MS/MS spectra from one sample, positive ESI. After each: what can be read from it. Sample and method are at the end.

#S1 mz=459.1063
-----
397.106 | 100 [C25H17O5+ (CH2O3 lost)]
441.095 | 98 [C26H17O7+ (H2O lost)]
341.043 | 78
459.106 | 69 [C26H19O8+ (precursor)]
269.080 | 56 [C16H13O4+]
385.033 | 34
359.054 | 6 [C21H11O6+]
241.085 | 4
365.079 | 3
403.043 | 3
337.085 | 3
-----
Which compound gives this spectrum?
Composition C26H19O8+; not identified further. Confidence 0.96. It comes off at 482 s.

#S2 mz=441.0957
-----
423.085 | 100 [C26H15O6+ (H2O lost)]
405.074 | 60
441.095 | 35 [C26H17O7+ (precursor)]
341.044 | 26
397.105 | 21 [C25H17O5+ (CO2 lost)]
395.089 | 21 [C25H15O5+ (CH2O2 lost)]
269.080 | 16
379.096 | 13 [C25H15O4+ (CH2O3 lost)]
377.079 | 13 [C25H13O4+ (CH2O2 + H2O lost)]
381.076 | 11
361.085 | 9 [C25H13O3+ (CH4O4 lost)]
385.032 | 8
339.066 | 7
365.077 | 6
337.087 | 4
241.086 | 4
432.001 | 4
355.061 | 3
353.080 | 3
-----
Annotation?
Composition C26H17O7+; not identified further. This ion alone may not settle the call. Confidence 0.94. It comes off at 483 s.

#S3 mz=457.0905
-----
439.079 | 100 [C26H15O7+ (H2O lost)]
421.069 | 54
457.091 | 17 [C26H17O8+ (precursor)]
395.090 | 11 [C25H15O5+ (CH2O3 lost)]
411.084 | 10 [C25H15O6+ (CH2O2 lost)]
393.074 | 9 [C25H13O5+ (CH2O2 + H2O lost)]
377.079 | 8 [C25H13O4+ (CH4O4 lost)]
397.067 | 6
149.023 | 5 [C8H5O3+]
291.065 | 4
367.095 | 4
309.076 | 3
-----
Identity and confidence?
Composition C26H17O8+; not identified further. Confidence 0.99. It comes off at 486 s.

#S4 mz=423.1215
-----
365.079 | 100 [C24H13O4+ (C3H6O lost)]
363.064 | 97
381.074 | 67 [C24H13O5+ (C3H6 lost)]
405.111 | 39 [C27H17O4+ (H2O lost)]
423.122 | 37 [C27H19O5+ (precursor)]
353.079 | 23 [C23H13O4+ (C4H6O lost)]
335.069 | 22
366.083 | 18
364.068 | 14
175.075 | 14 [C11H11O2+]
337.085 | 13 [C23H13O3+ (C4H6O2 lost)]
387.100 | 13 [C27H15O3+ (2 H2O lost)]
215.070 | 13 [C13H11O3+]
377.116 | 12 [C26H17O3+ (CH2O2 lost)]
382.077 | 11
363.100 | 10 [C25H15O3+ (C2H4O2 lost)]
133.028 | 9 [C8H5O2+]
406.114 | 8
147.080 | 7
380.066 | 6
359.106 | 6 [C26H15O2+ (CH2O2 + H2O lost)]
395.127 | 5 [C26H19O4+ (CO lost)]
249.090 | 4
354.083 | 3
275.106 | 3
336.073 | 3
381.110 | 3
-----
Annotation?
Composition C27H19O5+; not identified further. Confidence 0.97. It comes off at 488 s.

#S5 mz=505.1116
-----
411.085 | 100 [C25H15O6+ (C2H6O4 lost)]
455.074 | 100 [C26H15O8+ (CH6O2 lost)]
473.085 | 66 [C26H17O9+ (CH4O lost)]
283.059 | 28 [C16H11O5+]
383.090 | 19 [C24H15O5+]
353.043 | 9
369.073 | 8 [C23H13O5+]
397.105 | 7 [C25H17O5+]
341.044 | 6
393.073 | 6 [C25H13O5+]
487.100 | 6 [C27H19O9+ (H2O lost)]
459.105 | 6 [C26H19O8+ (CH2O2 lost)]
365.081 | 5
381.112 | 4
427.084 | 3
255.064 | 3
-----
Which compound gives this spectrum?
Likely formula C27H20O10 ([M+H]+, ion C27H21O10+). Confidence 0.97. It comes off at 489 s.

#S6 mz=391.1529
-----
147.044 | 100 [C9H7O2+]
199.111 | 12 [C14H15O+]
345.147 | 9 [C23H21O3+ (CH2O2 lost)]
305.080 | 8 [C19H13O4+ (C5H10O lost)]
317.080 | 7 [C20H13O4+ (C4H10O lost)]
373.142 | 5 [C24H21O4+ (H2O lost)]
331.131 | 4
289.085 | 3
-----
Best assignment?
Composition C24H23O5+; not identified further. Confidence 0.98. It comes off at 493 s.

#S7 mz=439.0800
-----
439.078 | 100 [C26H15O7+ (precursor)]
421.068 | 84
393.073 | 47 [C25H13O5+ (CH2O2 lost)]
377.079 | 22 [C25H13O4+ (CH2O3 lost)]
411.084 | 13 [C25H15O6+ (CO lost)]
397.067 | 9
395.088 | 9
353.078 | 9
365.078 | 6 [C24H13O4+ (C2H2O3 lost)]
369.075 | 5 [C23H13O5+ (C3H2O2 lost)]
367.095 | 5 [C24H15O4+ (C2O3 lost)]
239.069 | 4
375.100 | 3
379.096 | 3
379.059 | 3
403.094 | 3
383.090 | 3
-----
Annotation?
Composition C26H15O7+; not identified further. Confidence 0.92. It comes off at 495 s.

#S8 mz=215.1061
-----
197.095 | 100 [C14H13O+ (H2O lost)]
157.064 | 35 [C11H9O+ (C3H6O lost)]
179.085 | 31 [C14H11+ (2 H2O lost)]
215.106 | 20 [C14H15O2+ (precursor)]
159.043 | 16 [C10H7O2+ (C4H8 lost)]
155.085 | 7 [C12H11+ (C2H4O2 lost)]
169.101 | 5 [C13H13+ (CH2O2 lost)]
145.064 | 3
-----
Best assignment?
Composition C14H15O2+; not identified further. Confidence 1.00. It comes off at 497 s.

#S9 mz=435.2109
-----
435.209 | 100 [C18H37NaO8P+ (precursor)]
335.122 | 73 [C12H25NaO7P+]
146.981 | 19 [C2H5NaO4P+]
235.034 | 18 [C6H13NaO6P+]
155.068 | 17 [C6H12NaO3+]
191.070 | 9
265.081 | 7
217.023 | 6 [C6H11NaO5P+]
375.212 | 4
321.142 | 4 [C12H27NaO6P+]
377.227 | 4
203.044 | 3 [C6H13NaO4P+]
164.992 | 3 [C2H7NaO5P+]
-----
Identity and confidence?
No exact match. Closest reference: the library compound, CCCCOCCOP(=O)(OCCOCCCC)OCCOCCC(C)O ([M+Na]+ 437.2275), shifted by -2.0157 (-H2). Ion C18H37NaO8P+, neutral C18H37O8P. Reads as two fewer hydrogens (one more ring or double bond). The scaffold is a hypothesis. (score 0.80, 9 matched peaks). It comes off at 501 s.

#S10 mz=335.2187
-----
335.218 | 100 [C18H32NaO4+ (precursor)]
317.208 | 29 [C18H30NaO3+ (H2O lost)]
247.203 | 26 [C15H28NaO+ (C3H4O3 lost)]
273.218 | 8 [C17H30NaO+ (CH2O3 lost)]
289.213 | 2 [C17H30NaO2+ (CH2O2 lost)]
111.005 | 1 [C3H4NaO3+]
-----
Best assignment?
Likely formula C18H32O4 ([M+Na]+, ion C18H32NaO4+). Confidence 0.99. It comes off at 514 s.

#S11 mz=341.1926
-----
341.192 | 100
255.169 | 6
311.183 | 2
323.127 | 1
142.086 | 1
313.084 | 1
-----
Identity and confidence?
No annotation. It comes off at 520 s.

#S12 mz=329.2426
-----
329.242 | 100 [C17H33N2O4+ (precursor)]
243.169 | 9 [C12H23N2O3+ (C5H10O lost)]
311.232 | 6 [C17H31N2O3+ (H2O lost)]
214.143 | 2 [C11H20NO3+]
297.216 | 2 [C16H29N2O3+ (CH4O lost)]
225.159 | 2 [C12H21N2O2+]
268.262 | 1
261.180 | 1 [C12H25N2O4+ (C5H8 lost)]
301.048 | 1
142.086 | 1 [C7H12NO2+]
116.106 | 1 [C6H14NO+]
199.180 | 1 [C11H23N2O+]
-----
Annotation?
Likely formula C17H32N2O4 ([M+H]+, ion C17H33N2O4+). Confidence 0.91. It comes off at 520 s.

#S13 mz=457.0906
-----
439.079 | 100 [C26H15O7+ (H2O lost)]
421.069 | 53
397.069 | 13 [C24H13O6+ (C2H4O2 lost)]
393.074 | 13 [C25H13O5+ (CH2O2 + H2O lost)]
379.058 | 10
377.079 | 8 [C25H13O4+ (CH4O4 lost)]
395.090 | 8 [C25H15O5+ (CH2O3 lost)]
369.074 | 5 [C23H13O5+ (C3H4O3 lost)]
-----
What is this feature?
Composition C26H17O8+; not identified further. Confidence 0.99. It comes off at 521 s.

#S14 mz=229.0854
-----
229.084 | 100 [C14H13O3+ (precursor)]
211.074 | 16 [C14H11O2+ (H2O lost)]
183.080 | 15 [C13H11O+ (CH2O2 lost)]
201.090 | 11 [C13H13O2+ (CO lost)]
169.064 | 5 [C12H9O+ (C2H4O2 lost)]
187.075 | 4 [C12H11O2+ (C2H2O lost)]
191.033 | 3
159.043 | 3 [C10H7O2+ (C4H6O lost)]
155.085 | 2 [C12H11+ (C2H2O3 lost)]
167.085 | 2 [C13H11+ (CH2O3 lost)]
173.095 | 2 [C12H13O+ (C2O2 lost)]
187.038 | 2 [C11H7O3+ (C3H6 lost)]
159.080 | 2 [C11H11O+ (C3H2O2 lost)]
147.043 | 1 [C9H7O2+ (C5H6O lost)]
165.069 | 1 [C13H9+ (CH2O2 + H2O lost)]
133.028 | 1 [C8H5O2+ (C6H8O lost)]
145.101 | 1 [C11H13+ (C3O3 lost)]
201.053 | 1 [C12H9O3+ (C2H4 lost)]
211.125 | 1
152.062 | 1
173.059 | 1
214.061 | 1
201.126 | 1
149.023 | 1
-----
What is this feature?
Likely formula C14H12O3 ([M+H]+, ion C14H13O3+). Confidence 0.76. It comes off at 523 s.

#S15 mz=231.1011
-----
231.101 | 100 [C14H15O3+ (precursor)]
175.038 | 90 [C10H7O3+ (C4H8 lost)]
213.090 | 5 [C14H13O2+ (H2O lost)]
-----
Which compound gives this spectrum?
Composition C14H15O3+; not identified further. Confidence 1.00. It comes off at 525 s.

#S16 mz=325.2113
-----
325.211 | 100 [C17H29N2O4+ (precursor)]
293.185 | 27 [C16H25N2O3+ (CH4O lost)]
295.201 | 15 [C16H27N2O3+ (CH2O lost)]
223.143 | 10 [C12H19N2O2+]
138.127 | 5 [C9H16N+]
182.117 | 4 [C10H16NO2+]
269.185 | 3 [C14H25N2O3+ (C3H4O lost)]
144.101 | 3 [C7H14NO2+]
263.174 | 2 [C15H23N2O2+ (C2H6O2 lost)]
255.169 | 1 [C13H23N2O3+ (C4H6O lost)]
209.128 | 1 [C11H17N2O2+]
-----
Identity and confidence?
Composition C17H29N2O4+; not identified further. Confidence 0.99. It comes off at 527 s.

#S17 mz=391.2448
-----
391.244 | 100 [C21H36NaO5+ (precursor)]
331.187 | 7 [C18H28NaO4+ (C3H8O lost)]
149.023 | 6 [C8H5O3+]
373.233 | 4 [C21H34NaO4+ (H2O lost)]
383.996 | 4
329.245 | 3
303.229 | 3
333.203 | 3 [C18H30NaO4+ (C3H6O lost)]
345.239 | 2 [C20H34NaO3+ (CH2O2 lost)]
123.081 | 2 [C8H11O+]
193.082 | 2 [C9H14NaO3+]
331.062 | 1
289.177 | 1 [C16H26NaO3+]
331.223 | 1 [C19H32NaO3+ (C2H4O2 lost)]
347.254 | 1 [C20H36NaO3+ (CO2 lost)]
165.091 | 1
289.737 | 1
52.962 | 1
95.085 | 1 [C7H11+]
375.996 | 1
133.028 | 1 [C8H5O2+]
359.183 | 1
377.034 | 1
303.196 | 1
55.023 | 1
367.250 | 1
-----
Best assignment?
Likely formula C21H36O5 ([M+Na]+, ion C21H36NaO5+). Confidence 0.91. It comes off at 531 s.

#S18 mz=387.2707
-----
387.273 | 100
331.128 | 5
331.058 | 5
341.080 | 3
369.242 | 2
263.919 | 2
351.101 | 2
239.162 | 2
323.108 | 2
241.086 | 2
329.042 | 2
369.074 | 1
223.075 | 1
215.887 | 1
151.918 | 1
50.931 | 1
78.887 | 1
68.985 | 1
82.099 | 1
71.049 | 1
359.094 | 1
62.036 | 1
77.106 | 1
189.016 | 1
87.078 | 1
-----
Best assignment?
No annotation. It comes off at 545 s.

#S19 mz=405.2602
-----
405.259 | 100 [C22H38NaO5+ (precursor)]
317.244 | 63 [C19H34NaO2+ (C3H4O3 lost)]
387.249 | 33 [C22H36NaO4+ (H2O lost)]
343.259 | 19 [C21H36NaO2+ (CH2O3 lost)]
347.254 | 10 [C20H36NaO3+ (C2H2O2 lost)]
231.943 | 3
359.254 | 3 [C21H36NaO3+ (CH2O2 lost)]
133.973 | 2
-----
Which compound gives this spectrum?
Likely formula C22H38O5 ([M+Na]+, ion C22H38NaO5+). Confidence 0.96. It comes off at 548 s.

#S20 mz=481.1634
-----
405.110 | 100 [C27H17O4+ (C3H8O2 lost)]
445.141 | 81 [C30H21O4+ (2 H2O lost)]
463.152 | 77 [C30H23O5+ (H2O lost)]
427.131 | 27 [C30H19O3+ (3 H2O lost)]
417.147 | 21 [C29H21O3+ (CH2O2 + H2O lost)]
381.110 | 20 [C25H17O4+]
391.094 | 16 [C26H15O4+ (C4H10O2 lost)]
387.100 | 14 [C27H15O3+ (C3H10O3 lost)]
223.074 | 14 [C15H11O2+]
291.136 | 13 [C20H19O2+]
83.049 | 13 [C5H7O+]
377.115 | 12 [C26H17O3+]
399.137 | 10 [C29H19O2+ (CH6O4 lost)]
375.099 | 10
380.103 | 9
481.162 | 9 [C30H25O6+ (precursor)]
435.158 | 9 [C29H23O4+ (CH2O2 lost)]
379.095 | 9 [C25H15O4+]
403.093 | 7
339.066 | 7
235.076 | 6
241.086 | 6 [C15H13O3+]
351.101 | 6 [C24H15O3+]
421.099 | 6
363.100 | 6 [C25H15O3+]
393.109 | 6
412.111 | 5
430.120 | 5
-----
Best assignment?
Tentative composition C30H25O6+. Confidence 0.79. It comes off at 551 s.

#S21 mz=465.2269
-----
358.153 | 100 [C22H20N3O2+]
108.080 | 65 [C7H10N+]
106.065 | 42 [C7H8N+]
132.044 | 34 [C8H6NO+]
332.174 | 26 [C21H22N3O+]
225.101 | 7 [C14H13N2O+]
239.117 | 6 [C15H15N2O+]
-----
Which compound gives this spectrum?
Likely formula C29H28N4O2 ([M+H]+, ion C29H29N4O2+). Class: Benzene and substituted derivatives. Confidence 0.99. It comes off at 554 s.
Chance of each structure for C29H28N4O2 [M+H]+: 0.30 Cc1ccc(NC(=O)Nc2ccc(Cc3ccc(NC(=O)Nc4ccc(C)cc4)cc3)cc2)cc1; 0.22 Cc1cccc(NC(=O)Nc2ccc(Cc3ccc(NC(=O)Nc4cccc(C)c4)cc3)cc2)c1; 0.07 Cc1ccccc1NC(=O)Nc1ccc(Cc2ccc(NC(=O)Nc3ccccc3C)cc2)cc1; 0.41 not listed

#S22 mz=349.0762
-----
162.052 | 100 [C7H7F3N+]
349.076 | 67 [C15H11F6N2O+ (precursor)]
289.213 | 13
347.080 | 10
168.025 | 4 [C8H4F2NO+]
142.046 | 4
-----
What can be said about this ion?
Likely formula C15H10F6N2O ([M+H]+, ion C15H11F6N2O+). Class: Benzene and substituted derivatives. Confidence 0.99. It comes off at 560 s.
Chance of each structure for C15H10F6N2O [M+H]+: 0.45 1,3-bis[3-(trifluoromethyl)phenyl]urea, O=C(Nc1cccc(C(F)(F)F)c1)Nc1cccc(C(F)(F)F)c1; 0.55 not listed

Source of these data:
Source given for the study: environmental samples
MS platform: LTQ Orbitrap Elite
Study design: Coastal water and aerosol were sampled near a polluted river mouth and a reference pier to test whether coastal water pollution transfers to the air in sea spray aerosol. Non-targeted LC-MS/MS profiled dissolved organic matter in water and aerosol extracts from several sites.
Sample metadata: method: LC-MS/MS positive mode, LTQ Orbitrap Elite; setting: coastal air; material: aerosol; latitude and longitude as deposited: 32.87 N, 117.25 W
Data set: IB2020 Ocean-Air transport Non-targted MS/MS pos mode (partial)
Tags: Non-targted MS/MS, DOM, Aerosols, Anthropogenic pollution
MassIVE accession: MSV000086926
